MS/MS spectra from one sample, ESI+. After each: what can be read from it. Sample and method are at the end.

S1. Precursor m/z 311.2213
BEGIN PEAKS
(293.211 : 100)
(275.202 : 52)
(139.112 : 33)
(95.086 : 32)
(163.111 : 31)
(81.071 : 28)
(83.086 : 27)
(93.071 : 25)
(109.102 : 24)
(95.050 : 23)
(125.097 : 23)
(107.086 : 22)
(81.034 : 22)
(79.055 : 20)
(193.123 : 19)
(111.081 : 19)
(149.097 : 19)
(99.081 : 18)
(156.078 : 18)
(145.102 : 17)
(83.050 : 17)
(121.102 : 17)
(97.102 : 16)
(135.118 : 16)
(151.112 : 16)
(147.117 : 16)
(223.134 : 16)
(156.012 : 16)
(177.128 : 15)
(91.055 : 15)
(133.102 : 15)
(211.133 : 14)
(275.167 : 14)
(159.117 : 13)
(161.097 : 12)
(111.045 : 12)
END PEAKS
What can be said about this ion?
Composition C18H31O4+; not identified further. Confidence 0.99. RT 364 s.
Peaks:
293.211 = C18H29O3+ loss of H2O
275.202 = C18H27O2+ loss of 2 H2O
223.134 = C13H19O3+ loss of C5H12O
211.133 = C12H19O3+
193.123 = C12H17O2+
177.128 = C12H17O+
161.097 = C11H13O+
159.117 = C12H15+
151.112 = C10H15O+
149.097 = C10H13O+
147.117 = C11H15+
145.102 = C11H13+
139.112 = C9H15O+
135.118 = C10H15+
133.102 = C10H13+
125.097 = C8H13O+
121.102 = C9H13+
111.081 = C7H11O+
111.045 = C6H7O2+
109.102 = C8H13+
107.086 = C8H11+
99.081 = C6H11O+
97.102 = C7H13+
95.086 = C7H11+
95.050 = C6H7O+
93.071 = C7H9+
91.055 = C7H7+
83.086 = C6H11+
83.050 = C5H7O+
81.071 = C6H9+
81.034 = C5H5O+
79.055 = C6H7+

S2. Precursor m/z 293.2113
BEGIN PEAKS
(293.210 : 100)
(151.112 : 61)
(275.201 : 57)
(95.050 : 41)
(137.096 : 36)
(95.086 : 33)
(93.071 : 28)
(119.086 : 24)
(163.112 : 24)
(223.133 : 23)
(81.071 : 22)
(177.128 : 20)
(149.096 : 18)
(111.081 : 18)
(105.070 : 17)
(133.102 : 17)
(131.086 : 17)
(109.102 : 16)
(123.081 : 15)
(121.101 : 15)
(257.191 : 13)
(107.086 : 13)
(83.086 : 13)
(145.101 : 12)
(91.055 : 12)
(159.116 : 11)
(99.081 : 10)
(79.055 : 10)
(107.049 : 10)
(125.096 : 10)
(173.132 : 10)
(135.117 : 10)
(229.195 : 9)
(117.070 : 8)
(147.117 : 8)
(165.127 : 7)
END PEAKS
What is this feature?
Composition C18H29O3+; not identified further. Confidence 1.00. RT 345 s.
Peaks:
293.210 = C18H29O3+ (precursor)
275.201 = C18H27O2+ loss of H2O
257.191 = C18H25O+ loss of 2 H2O
229.195 = C17H25+ loss of CH2O2 + H2O
223.133 = C13H19O3+ loss of C5H10
177.128 = C12H17O+
165.127 = C11H17O+
163.112 = C11H15O+
151.112 = C10H15O+
149.096 = C10H13O+
147.117 = C11H15+
145.101 = C11H13+
137.096 = C9H13O+
135.117 = C10H15+
133.102 = C10H13+
131.086 = C10H11+
125.096 = C8H13O+
123.081 = C8H11O+
121.101 = C9H13+
119.086 = C9H11+
117.070 = C9H9+
111.081 = C7H11O+
109.102 = C8H13+
107.086 = C8H11+
107.049 = C7H7O+
105.070 = C8H9+
99.081 = C6H11O+
95.086 = C7H11+
95.050 = C6H7O+
93.071 = C7H9+
91.055 = C7H7+
83.086 = C6H11+
81.071 = C6H9+
79.055 = C6H7+

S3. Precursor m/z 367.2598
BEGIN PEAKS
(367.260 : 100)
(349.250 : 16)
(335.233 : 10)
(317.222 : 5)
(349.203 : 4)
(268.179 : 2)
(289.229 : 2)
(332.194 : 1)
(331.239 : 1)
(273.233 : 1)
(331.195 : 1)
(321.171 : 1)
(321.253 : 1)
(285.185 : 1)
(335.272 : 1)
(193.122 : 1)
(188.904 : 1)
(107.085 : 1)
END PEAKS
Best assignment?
Likely formula C20H34N2O4 ([M+H]+, ion C20H35N2O4+). Confidence 0.75. RT 365 s.
Peaks:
367.260 = C20H35N2O4+ (precursor)
349.250 = C20H33N2O3+ loss of H2O
335.233 = C19H31N2O3+ loss of CH4O
331.239 = C20H31N2O2+ loss of 2 H2O
321.253 = C19H33N2O2+ loss of CH2O2
317.222 = C19H29N2O2+ loss of CH6O2
289.229 = C18H29N2O+ loss of C2H6O3
285.185 = C19H25O2+ loss of CH10N2O2
273.233 = C18H29N2+ loss of C2H6O4
268.179 = C14H24N2O3+•
Candidates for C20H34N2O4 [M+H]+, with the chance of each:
0.23 CCCCCCC1CCC2(NC(=O)NC2=O)C1CCCCCCC(=O)O
0.03 COC(=O)C=CCCCCC1CNC(=O)N1CCC(O)C1CCCCC1
0.74 not listed

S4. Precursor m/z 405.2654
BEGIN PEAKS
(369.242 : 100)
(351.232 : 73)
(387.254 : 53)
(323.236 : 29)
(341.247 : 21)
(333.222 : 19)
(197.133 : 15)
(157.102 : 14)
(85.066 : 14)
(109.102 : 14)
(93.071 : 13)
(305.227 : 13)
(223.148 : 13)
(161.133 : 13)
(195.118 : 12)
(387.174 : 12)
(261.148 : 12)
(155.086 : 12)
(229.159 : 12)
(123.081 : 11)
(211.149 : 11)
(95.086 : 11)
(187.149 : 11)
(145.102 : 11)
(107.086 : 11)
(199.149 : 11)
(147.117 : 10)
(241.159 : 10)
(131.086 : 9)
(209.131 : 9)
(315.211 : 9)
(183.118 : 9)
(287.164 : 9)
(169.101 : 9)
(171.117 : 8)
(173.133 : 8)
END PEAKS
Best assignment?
Composition C24H37O5+; not identified further. Likely class: Steroids and steroid derivatives. Confidence 1.00. RT 356 s.
Peaks:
387.254 = C24H35O4+ loss of H2O
369.242 = C24H33O3+ loss of 2 H2O
351.232 = C24H31O2+ loss of 3 H2O
341.247 = C23H33O2+ loss of CH2O2 + H2O
333.222 = C24H29O+ loss of H8O4
315.211 = C24H27+ loss of H10O5
305.227 = C23H29+
287.164 = C18H23O3+
241.159 = C17H21O+
229.159 = C16H21O+
211.149 = C16H19+
199.149 = C15H19+
197.133 = C15H17+
195.118 = C15H15+
187.149 = C14H19+
183.118 = C14H15+
173.133 = C13H17+
171.117 = C13H15+
169.101 = C13H13+
161.133 = C12H17+
157.102 = C12H13+
155.086 = C12H11+
147.117 = C11H15+
145.102 = C11H13+
131.086 = C10H11+
123.081 = C8H11O+
109.102 = C8H13+
107.086 = C8H11+
95.086 = C7H11+
93.071 = C7H9+
85.066 = C5H9O+

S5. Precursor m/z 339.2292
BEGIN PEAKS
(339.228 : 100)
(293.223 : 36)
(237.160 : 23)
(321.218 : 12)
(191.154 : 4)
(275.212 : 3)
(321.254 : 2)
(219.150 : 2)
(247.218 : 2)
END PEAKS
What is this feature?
Likely formula C18H30N2O4 ([M+H]+, ion C18H31N2O4+). Confidence 0.87. RT 325 s.
Peaks:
339.228 = C18H31N2O4+ (precursor)
321.218 = C18H29N2O3+ loss of H2O
293.223 = C17H29N2O2+ loss of CH2O2
275.212 = C17H27N2O+ loss of CH2O2 + H2O
247.218 = C16H27N2+ loss of C2H4O4
237.160 = C13H21N2O2+
219.150 = C13H19N2O+
191.154 = C12H19N2+

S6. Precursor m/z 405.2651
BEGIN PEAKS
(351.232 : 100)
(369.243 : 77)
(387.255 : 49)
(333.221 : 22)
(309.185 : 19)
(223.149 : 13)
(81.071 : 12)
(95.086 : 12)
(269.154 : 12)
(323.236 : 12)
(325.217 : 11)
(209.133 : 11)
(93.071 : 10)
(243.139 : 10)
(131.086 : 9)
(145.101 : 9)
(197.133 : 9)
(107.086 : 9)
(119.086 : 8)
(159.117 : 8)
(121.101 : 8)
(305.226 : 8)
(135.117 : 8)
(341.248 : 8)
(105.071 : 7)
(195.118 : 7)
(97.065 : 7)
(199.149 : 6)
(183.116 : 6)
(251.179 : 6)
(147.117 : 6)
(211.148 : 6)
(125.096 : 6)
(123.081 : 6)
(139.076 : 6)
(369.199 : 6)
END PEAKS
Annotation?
Likely formula C24H36O5 ([M+H]+, ion C24H37O5+). Confidence 0.84. RT 361 s.
Peaks:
387.255 = C24H35O4+ loss of H2O
369.243 = C24H33O3+ loss of 2 H2O
351.232 = C24H31O2+ loss of 3 H2O
341.248 = C23H33O2+ loss of CH2O2 + H2O
333.221 = C24H29O+ loss of H8O4
325.217 = C22H29O2+ loss of C2H8O3
309.185 = C21H25O2+ loss of C3H12O3
305.226 = C23H29+
243.139 = C16H19O2+
211.148 = C16H19+
209.133 = C16H17+
199.149 = C15H19+
197.133 = C15H17+
195.118 = C15H15+
159.117 = C12H15+
147.117 = C11H15+
145.101 = C11H13+
139.076 = C8H11O2+
135.117 = C10H15+
131.086 = C10H11+
125.096 = C8H13O+
123.081 = C8H11O+
121.101 = C9H13+
119.086 = C9H11+
107.086 = C8H11+
105.071 = C8H9+
97.065 = C6H9O+
95.086 = C7H11+
93.071 = C7H9+
81.071 = C6H9+
Candidates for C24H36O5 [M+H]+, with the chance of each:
0.15 12alpha-hydroxy-3,7-diketocholanic acid, CC(CCC(=O)O)C1CCC2C3C(=O)CC4CC(=O)CCC4(C)C3CC(O)C12C
0.09 3alpha,12alpha-Dihydroxy-6-oxo-5beta-chol-7-en-24-oic Acid, CC(CCC(=O)O)C1CCC2C3=CC(=O)C4CC(O)CCC4(C)C3CC(O)C21C
0.04 6,7-diketolithocholic acid, CC(CCC(=O)O)C1CCC2C3C(=O)C(=O)C4CC(O)CCC4(C)C3CCC12C
0.04 3alpha-Hydroxy-1,7-dioxo-5beta-cholan-24-oic Acid, CC(CCC(=O)O)C1CCC2C3C(=O)CC4CC(O)CC(=O)C4(C)C3CCC12C
0.03 2beta,3beta-Dihydroxy-6-oxo-5alpha-chol-7-en-24-oic acid, CC(CCC(=O)O)C1CCC2C3=CC(=O)C4CC(O)C(O)CC4(C)C3CCC21C
0.65 not listed

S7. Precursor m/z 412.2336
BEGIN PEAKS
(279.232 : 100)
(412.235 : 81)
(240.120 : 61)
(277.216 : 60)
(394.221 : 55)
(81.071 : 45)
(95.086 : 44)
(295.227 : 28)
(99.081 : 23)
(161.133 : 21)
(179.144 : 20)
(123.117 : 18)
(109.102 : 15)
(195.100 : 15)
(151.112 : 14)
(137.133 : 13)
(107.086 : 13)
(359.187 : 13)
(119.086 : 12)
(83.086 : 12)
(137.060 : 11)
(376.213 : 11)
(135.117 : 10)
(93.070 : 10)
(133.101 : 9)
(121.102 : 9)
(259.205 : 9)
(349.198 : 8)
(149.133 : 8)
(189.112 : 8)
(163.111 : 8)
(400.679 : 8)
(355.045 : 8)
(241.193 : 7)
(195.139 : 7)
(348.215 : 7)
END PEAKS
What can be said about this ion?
Formula only (level 4): ion C21H34NO7+; adduct uncertain. RT 350 s.
Peaks:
412.235 = C21H34NO7+ (precursor)
376.213 = C21H30NO5+ loss of 2 H2O
359.187 = C21H27O5+ loss of 2 H2O + NH3
295.227 = C18H31O3+
279.232 = C18H31O2+
277.216 = C18H29O2+
195.139 = C12H19O2+
189.112 = C9H17O4+
179.144 = C12H19O+
161.133 = C12H17+
151.112 = C10H15O+
149.133 = C11H17+
137.133 = C10H17+
137.060 = C8H9O2+
135.117 = C10H15+
133.101 = C10H13+
123.117 = C9H15+
121.102 = C9H13+
119.086 = C9H11+
109.102 = C8H13+
107.086 = C8H11+
99.081 = C6H11O+
95.086 = C7H11+
93.070 = C7H9+
83.086 = C6H11+
81.071 = C6H9+

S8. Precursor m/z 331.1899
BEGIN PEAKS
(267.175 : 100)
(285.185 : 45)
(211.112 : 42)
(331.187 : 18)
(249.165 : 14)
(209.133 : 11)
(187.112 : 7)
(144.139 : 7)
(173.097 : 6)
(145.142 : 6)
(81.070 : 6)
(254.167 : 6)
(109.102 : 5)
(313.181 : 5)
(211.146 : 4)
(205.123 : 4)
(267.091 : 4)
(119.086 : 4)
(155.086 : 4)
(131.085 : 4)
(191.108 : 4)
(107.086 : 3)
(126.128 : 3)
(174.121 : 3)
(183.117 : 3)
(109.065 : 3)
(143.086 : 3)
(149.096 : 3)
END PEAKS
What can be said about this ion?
Composition C20H27O4+; not identified further. Likely class: Prenol lipids. Confidence 1.00. RT 360 s.
Peaks:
313.181 = C20H25O3+ loss of H2O
285.185 = C19H25O2+ loss of CH2O2
267.175 = C19H23O+ loss of CH2O2 + H2O
249.165 = C19H21+ loss of CH6O4
211.112 = C15H15O+
209.133 = C16H17+
205.123 = C13H17O2+
187.112 = C13H15O+
173.097 = C12H13O+
109.102 = C8H13+
81.070 = C6H9+

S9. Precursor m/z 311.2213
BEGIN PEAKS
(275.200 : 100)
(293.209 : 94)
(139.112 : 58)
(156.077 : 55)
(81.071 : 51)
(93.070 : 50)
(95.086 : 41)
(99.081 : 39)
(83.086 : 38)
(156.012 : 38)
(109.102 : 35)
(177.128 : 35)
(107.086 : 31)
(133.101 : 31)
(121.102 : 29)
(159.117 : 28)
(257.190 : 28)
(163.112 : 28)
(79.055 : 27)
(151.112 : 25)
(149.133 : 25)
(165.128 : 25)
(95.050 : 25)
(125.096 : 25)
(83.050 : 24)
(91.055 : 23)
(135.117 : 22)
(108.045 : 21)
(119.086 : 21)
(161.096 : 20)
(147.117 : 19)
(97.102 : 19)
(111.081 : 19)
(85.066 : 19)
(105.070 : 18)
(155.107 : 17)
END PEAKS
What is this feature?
Composition C18H31O4+; not identified further. Confidence 1.00. RT 342 s.
Peaks:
275.200 = C18H27O2+ loss of 2 H2O
257.190 = C18H25O+ loss of 3 H2O
177.128 = C12H17O+
165.128 = C11H17O+
163.112 = C11H15O+
161.096 = C11H13O+
159.117 = C12H15+
155.107 = C9H15O2+
151.112 = C10H15O+
149.133 = C11H17+
147.117 = C11H15+
139.112 = C9H15O+
135.117 = C10H15+
133.101 = C10H13+
125.096 = C8H13O+
121.102 = C9H13+
119.086 = C9H11+
111.081 = C7H11O+
109.102 = C8H13+
107.086 = C8H11+
105.070 = C8H9+
99.081 = C6H11O+
97.102 = C7H13+
95.086 = C7H11+
95.050 = C6H7O+
93.070 = C7H9+
91.055 = C7H7+
85.066 = C5H9O+
83.086 = C6H11+
83.050 = C5H7O+
81.071 = C6H9+
79.055 = C6H7+

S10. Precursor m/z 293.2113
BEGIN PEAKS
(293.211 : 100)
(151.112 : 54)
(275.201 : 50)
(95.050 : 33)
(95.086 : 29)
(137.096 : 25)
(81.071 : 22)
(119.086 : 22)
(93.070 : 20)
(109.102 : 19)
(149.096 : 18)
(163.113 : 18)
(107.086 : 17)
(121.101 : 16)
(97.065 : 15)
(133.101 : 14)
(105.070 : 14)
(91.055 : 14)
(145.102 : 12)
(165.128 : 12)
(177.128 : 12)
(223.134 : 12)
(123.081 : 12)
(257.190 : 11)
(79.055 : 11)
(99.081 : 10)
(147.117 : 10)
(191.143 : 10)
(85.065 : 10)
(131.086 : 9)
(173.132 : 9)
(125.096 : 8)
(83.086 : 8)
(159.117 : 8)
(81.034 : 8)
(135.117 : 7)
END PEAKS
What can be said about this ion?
Composition C18H29O3+; not identified further. Confidence 1.00. RT 335 s.
Peaks:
293.211 = C18H29O3+ (precursor)
275.201 = C18H27O2+ loss of H2O
257.190 = C18H25O+ loss of 2 H2O
223.134 = C13H19O3+ loss of C5H10
191.143 = C13H19O+
177.128 = C12H17O+
173.132 = C13H17+
165.128 = C11H17O+
163.113 = C11H15O+
159.117 = C12H15+
151.112 = C10H15O+
149.096 = C10H13O+
147.117 = C11H15+
145.102 = C11H13+
137.096 = C9H13O+
135.117 = C10H15+
133.101 = C10H13+
131.086 = C10H11+
125.096 = C8H13O+
123.081 = C8H11O+
121.101 = C9H13+
119.086 = C9H11+
109.102 = C8H13+
107.086 = C8H11+
105.070 = C8H9+
99.081 = C6H11O+
97.065 = C6H9O+
95.086 = C7H11+
95.050 = C6H7O+
93.070 = C7H9+
91.055 = C7H7+
85.065 = C5H9O+
83.086 = C6H11+
81.071 = C6H9+
81.034 = C5H5O+
79.055 = C6H7+

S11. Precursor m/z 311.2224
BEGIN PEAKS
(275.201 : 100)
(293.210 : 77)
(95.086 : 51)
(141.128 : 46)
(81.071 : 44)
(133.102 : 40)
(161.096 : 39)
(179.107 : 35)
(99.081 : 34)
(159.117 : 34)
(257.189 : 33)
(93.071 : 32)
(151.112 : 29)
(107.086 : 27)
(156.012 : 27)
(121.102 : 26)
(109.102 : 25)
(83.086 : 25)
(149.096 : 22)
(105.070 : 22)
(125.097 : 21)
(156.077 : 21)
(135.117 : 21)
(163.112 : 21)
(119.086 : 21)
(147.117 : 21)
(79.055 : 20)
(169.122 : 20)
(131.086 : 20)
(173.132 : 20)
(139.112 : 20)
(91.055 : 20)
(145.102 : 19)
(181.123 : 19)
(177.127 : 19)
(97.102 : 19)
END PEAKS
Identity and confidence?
Composition C18H31O4+; not identified further. Likely class: Fatty Acyls. Confidence 1.00. RT 353 s.
Peaks:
275.201 = C18H27O2+ loss of 2 H2O
181.123 = C11H17O2+
179.107 = C11H15O2+
177.127 = C12H17O+
169.122 = C10H17O2+
163.112 = C11H15O+
161.096 = C11H13O+
159.117 = C12H15+
151.112 = C10H15O+
149.096 = C10H13O+
147.117 = C11H15+
145.102 = C11H13+
141.128 = C9H17O+
139.112 = C9H15O+
135.117 = C10H15+
133.102 = C10H13+
131.086 = C10H11+
125.097 = C8H13O+
121.102 = C9H13+
119.086 = C9H11+
109.102 = C8H13+
107.086 = C8H11+
105.070 = C8H9+
99.081 = C6H11O+
97.102 = C7H13+
95.086 = C7H11+
93.071 = C7H9+
91.055 = C7H7+
83.086 = C6H11+
81.071 = C6H9+
79.055 = C6H7+

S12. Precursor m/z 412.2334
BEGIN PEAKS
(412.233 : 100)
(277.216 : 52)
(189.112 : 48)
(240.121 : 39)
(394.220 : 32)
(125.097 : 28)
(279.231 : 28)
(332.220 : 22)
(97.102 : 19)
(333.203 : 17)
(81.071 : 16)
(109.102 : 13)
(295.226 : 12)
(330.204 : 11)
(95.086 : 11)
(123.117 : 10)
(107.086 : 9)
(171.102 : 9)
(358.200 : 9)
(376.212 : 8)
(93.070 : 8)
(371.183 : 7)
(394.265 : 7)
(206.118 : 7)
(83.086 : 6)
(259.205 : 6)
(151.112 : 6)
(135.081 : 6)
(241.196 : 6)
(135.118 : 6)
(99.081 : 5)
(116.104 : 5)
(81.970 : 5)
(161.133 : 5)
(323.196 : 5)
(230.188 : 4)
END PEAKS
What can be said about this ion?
Precursor ion composition C21H34NO7+; no structure assigned. RT 344 s.
Peaks:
412.233 = C21H34NO7+ (precursor)
376.212 = C21H30NO5+ loss of 2 H2O
358.200 = C18H30O7+•
295.226 = C18H31O3+
277.216 = C18H29O2+
241.196 = C18H25+
206.118 = C12H16NO2+
189.112 = C9H17O4+
171.102 = C9H15O3+
161.133 = C12H17+
151.112 = C10H15O+
135.118 = C10H15+
135.081 = C9H11O+
125.097 = C8H13O+
123.117 = C9H15+
109.102 = C8H13+
107.086 = C8H11+
99.081 = C6H11O+
97.102 = C7H13+
95.086 = C7H11+
93.070 = C7H9+
83.086 = C6H11+
81.071 = C6H9+

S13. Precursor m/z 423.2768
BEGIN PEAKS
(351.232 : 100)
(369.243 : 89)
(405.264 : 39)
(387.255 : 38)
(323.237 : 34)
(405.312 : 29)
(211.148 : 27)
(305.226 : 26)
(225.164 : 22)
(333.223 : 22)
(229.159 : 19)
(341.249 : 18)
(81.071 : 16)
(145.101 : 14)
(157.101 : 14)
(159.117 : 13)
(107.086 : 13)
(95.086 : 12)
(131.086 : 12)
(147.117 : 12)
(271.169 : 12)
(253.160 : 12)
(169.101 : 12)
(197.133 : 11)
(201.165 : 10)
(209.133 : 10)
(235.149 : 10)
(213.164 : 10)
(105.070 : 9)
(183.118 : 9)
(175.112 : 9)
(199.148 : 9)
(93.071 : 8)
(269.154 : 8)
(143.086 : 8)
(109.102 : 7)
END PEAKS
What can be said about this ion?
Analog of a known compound (CCC(CO)OC(=O)CCC(C)C1CCC2C3C(=O)CC4CC(O)CCC4(C)C3CC(=O)C12C); mass difference -54.0470, -C4H6. So [M+H]+ of C24H38O6. The formula is firmer than the structure. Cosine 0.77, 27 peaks. RT 355 s.
Peaks:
405.264 = C24H37O5+ loss of H2O
387.255 = C24H35O4+ loss of 2 H2O
369.243 = C24H33O3+ loss of 3 H2O
351.232 = C24H31O2+ loss of H8O4
341.249 = C23H33O2+ loss of CH6O4
333.223 = C24H29O+ loss of H10O5
323.237 = C23H31O+
305.226 = C23H29+
229.159 = C16H21O+
211.148 = C16H19+
209.133 = C16H17+
201.165 = C15H21+
199.148 = C15H19+
197.133 = C15H17+
183.118 = C14H15+
175.112 = C12H15O+
169.101 = C13H13+
159.117 = C12H15+
157.101 = C12H13+
147.117 = C11H15+
145.101 = C11H13+
143.086 = C11H11+
131.086 = C10H11+
107.086 = C8H11+
105.070 = C8H9+
95.086 = C7H11+
93.071 = C7H9+

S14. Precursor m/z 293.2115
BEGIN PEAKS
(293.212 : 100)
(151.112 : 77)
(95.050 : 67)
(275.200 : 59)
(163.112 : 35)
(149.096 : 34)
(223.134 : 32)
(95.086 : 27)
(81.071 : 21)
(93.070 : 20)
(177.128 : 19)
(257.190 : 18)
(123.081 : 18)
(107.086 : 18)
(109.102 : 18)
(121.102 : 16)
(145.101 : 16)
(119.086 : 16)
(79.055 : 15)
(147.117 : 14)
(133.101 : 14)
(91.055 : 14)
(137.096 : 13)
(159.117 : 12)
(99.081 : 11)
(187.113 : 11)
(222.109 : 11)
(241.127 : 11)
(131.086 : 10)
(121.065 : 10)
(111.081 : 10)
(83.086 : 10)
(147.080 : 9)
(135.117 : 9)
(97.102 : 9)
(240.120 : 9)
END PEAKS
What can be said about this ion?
Composition C18H29O3+; not identified further. Confidence 1.00. RT 356 s.
Peaks:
293.212 = C18H29O3+ (precursor)
257.190 = C18H25O+ loss of 2 H2O
223.134 = C13H19O3+ loss of C5H10
177.128 = C12H17O+
163.112 = C11H15O+
159.117 = C12H15+
151.112 = C10H15O+
149.096 = C10H13O+
147.117 = C11H15+
145.101 = C11H13+
137.096 = C9H13O+
135.117 = C10H15+
133.101 = C10H13+
131.086 = C10H11+
123.081 = C8H11O+
121.102 = C9H13+
121.065 = C8H9O+
119.086 = C9H11+
111.081 = C7H11O+
109.102 = C8H13+
107.086 = C8H11+
99.081 = C6H11O+
97.102 = C7H13+
95.086 = C7H11+
95.050 = C6H7O+
93.070 = C7H9+
91.055 = C7H7+
83.086 = C6H11+
81.071 = C6H9+
79.055 = C6H7+

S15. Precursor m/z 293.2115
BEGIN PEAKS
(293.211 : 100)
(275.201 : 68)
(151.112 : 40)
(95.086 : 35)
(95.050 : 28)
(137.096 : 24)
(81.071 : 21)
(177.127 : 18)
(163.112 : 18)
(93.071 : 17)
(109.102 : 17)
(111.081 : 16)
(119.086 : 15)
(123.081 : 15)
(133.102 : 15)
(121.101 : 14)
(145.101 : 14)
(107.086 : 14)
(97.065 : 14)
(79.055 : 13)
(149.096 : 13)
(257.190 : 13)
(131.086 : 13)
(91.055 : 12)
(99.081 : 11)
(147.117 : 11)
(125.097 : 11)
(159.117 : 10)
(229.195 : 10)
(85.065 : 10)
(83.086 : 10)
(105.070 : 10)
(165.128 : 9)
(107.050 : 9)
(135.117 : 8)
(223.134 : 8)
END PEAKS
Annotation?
Composition C18H29O3+; not identified further. Confidence 1.00. RT 340 s.
Peaks:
293.211 = C18H29O3+ (precursor)
275.201 = C18H27O2+ loss of H2O
257.190 = C18H25O+ loss of 2 H2O
229.195 = C17H25+ loss of CH2O2 + H2O
223.134 = C13H19O3+ loss of C5H10
177.127 = C12H17O+
165.128 = C11H17O+
163.112 = C11H15O+
159.117 = C12H15+
151.112 = C10H15O+
149.096 = C10H13O+
147.117 = C11H15+
145.101 = C11H13+
137.096 = C9H13O+
135.117 = C10H15+
133.102 = C10H13+
131.086 = C10H11+
125.097 = C8H13O+
123.081 = C8H11O+
121.101 = C9H13+
119.086 = C9H11+
111.081 = C7H11O+
109.102 = C8H13+
107.086 = C8H11+
107.050 = C7H7O+
105.070 = C8H9+
99.081 = C6H11O+
97.065 = C6H9O+
95.086 = C7H11+
95.050 = C6H7O+
93.071 = C7H9+
91.055 = C7H7+
85.065 = C5H9O+
83.086 = C6H11+
81.071 = C6H9+
79.055 = C6H7+

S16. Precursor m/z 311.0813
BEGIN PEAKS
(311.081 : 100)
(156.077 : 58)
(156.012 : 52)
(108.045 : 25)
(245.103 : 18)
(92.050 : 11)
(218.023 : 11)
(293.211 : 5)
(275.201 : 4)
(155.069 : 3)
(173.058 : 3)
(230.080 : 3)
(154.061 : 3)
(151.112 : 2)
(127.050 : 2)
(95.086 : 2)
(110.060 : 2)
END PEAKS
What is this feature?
Level 2: Sulfadimethoxine | C12H14N4O4S | [M+H]+ | COc1cc(NS(=O)(=O)c2ccc(N)cc2)nc(OC)n1. (Benzene and substituted derivatives). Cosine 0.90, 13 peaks. RT 334 s.
Peaks:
311.081 = C12H15N4O4S+ (precursor)
245.103 = C12H13N4O2+ loss of H2O2S
218.023 = C6H8N3O4S+ (piece *S(=O)(=O)Nc1cc(OC)nc(OC)n1)
156.077 = C6H10N3O2+ (piece *Nc1cc(OC)nc(OC)n1)
156.012 = C6H6NO2S+ (piece *S(=O)(=O)c1ccc(N)cc1)
154.061 = C6H8N3O2+ (piece *Nc1cc(OC)nc(OC)n1)
127.050 = C5H7N2O2+
110.060 = C6H8NO+
108.045 = C6H6NO+
92.050 = C6H6N+ (piece *c1ccc(N)cc1)

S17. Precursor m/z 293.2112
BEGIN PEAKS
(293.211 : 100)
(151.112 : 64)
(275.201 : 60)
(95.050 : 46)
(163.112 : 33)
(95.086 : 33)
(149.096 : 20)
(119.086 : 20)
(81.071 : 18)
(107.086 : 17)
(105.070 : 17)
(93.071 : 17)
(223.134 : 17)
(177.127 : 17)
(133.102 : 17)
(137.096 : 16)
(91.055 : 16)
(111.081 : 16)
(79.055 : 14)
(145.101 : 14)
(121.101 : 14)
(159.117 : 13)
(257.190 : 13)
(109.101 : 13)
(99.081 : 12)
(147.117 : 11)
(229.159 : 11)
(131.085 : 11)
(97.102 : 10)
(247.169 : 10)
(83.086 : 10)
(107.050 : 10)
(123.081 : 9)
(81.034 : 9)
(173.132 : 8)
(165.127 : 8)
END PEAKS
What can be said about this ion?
Composition C18H29O3+; not identified further. Confidence 1.00. RT 351 s.
Peaks:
293.211 = C18H29O3+ (precursor)
275.201 = C18H27O2+ loss of H2O
257.190 = C18H25O+ loss of 2 H2O
247.169 = C16H23O2+ loss of C2H6O
229.159 = C16H21O+ loss of C2H8O2
223.134 = C13H19O3+ loss of C5H10
177.127 = C12H17O+
173.132 = C13H17+
165.127 = C11H17O+
163.112 = C11H15O+
159.117 = C12H15+
151.112 = C10H15O+
149.096 = C10H13O+
147.117 = C11H15+
145.101 = C11H13+
137.096 = C9H13O+
133.102 = C10H13+
131.085 = C10H11+
123.081 = C8H11O+
121.101 = C9H13+
119.086 = C9H11+
111.081 = C7H11O+
109.101 = C8H13+
107.086 = C8H11+
107.050 = C7H7O+
105.070 = C8H9+
99.081 = C6H11O+
97.102 = C7H13+
95.086 = C7H11+
95.050 = C6H7O+
93.071 = C7H9+
91.055 = C7H7+
83.086 = C6H11+
81.071 = C6H9+
81.034 = C5H5O+
79.055 = C6H7+

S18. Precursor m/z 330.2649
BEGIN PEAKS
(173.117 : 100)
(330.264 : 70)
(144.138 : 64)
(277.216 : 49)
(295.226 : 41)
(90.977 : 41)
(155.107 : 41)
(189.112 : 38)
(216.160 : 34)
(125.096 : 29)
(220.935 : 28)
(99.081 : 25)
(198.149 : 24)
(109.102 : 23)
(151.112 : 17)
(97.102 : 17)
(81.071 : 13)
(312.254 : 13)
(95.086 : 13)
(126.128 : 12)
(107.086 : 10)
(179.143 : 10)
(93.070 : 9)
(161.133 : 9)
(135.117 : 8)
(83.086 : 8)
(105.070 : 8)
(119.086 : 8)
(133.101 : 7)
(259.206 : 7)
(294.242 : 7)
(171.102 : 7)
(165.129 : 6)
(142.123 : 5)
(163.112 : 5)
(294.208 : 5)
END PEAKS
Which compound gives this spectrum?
Composition C18H36NO4+; not identified further. Confidence 1.00. RT 365 s.
Peaks:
330.264 = C18H36NO4+ (precursor)
312.254 = C18H34NO3+ loss of H2O
295.226 = C18H31O3+ loss of H2O + NH3
294.242 = C18H32NO2+ loss of 2 H2O
277.216 = C18H29O2+ loss of 2 H2O + NH3
259.206 = C18H27O+ loss of H9NO3
216.160 = C11H22NO3+
198.149 = C11H20NO2+
189.112 = C9H17O4+
179.143 = C12H19O+
173.117 = C9H17O3+
171.102 = C9H15O3+
165.129 = C11H17O+
163.112 = C11H15O+
161.133 = C12H17+
155.107 = C9H15O2+
151.112 = C10H15O+
144.138 = C8H18NO+
142.123 = C8H16NO+
135.117 = C10H15+
133.101 = C10H13+
126.128 = C8H16N+
125.096 = C8H13O+
119.086 = C9H11+
109.102 = C8H13+
107.086 = C8H11+
105.070 = C8H9+
99.081 = C6H11O+
97.102 = C7H13+
95.086 = C7H11+
93.070 = C7H9+
83.086 = C6H11+
81.071 = C6H9+

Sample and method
Organism or sample type: Mus musculus
MS platform: Q Exactive
Extract: methanol-water (4:1)
Health: healthy
Material: feces
Method: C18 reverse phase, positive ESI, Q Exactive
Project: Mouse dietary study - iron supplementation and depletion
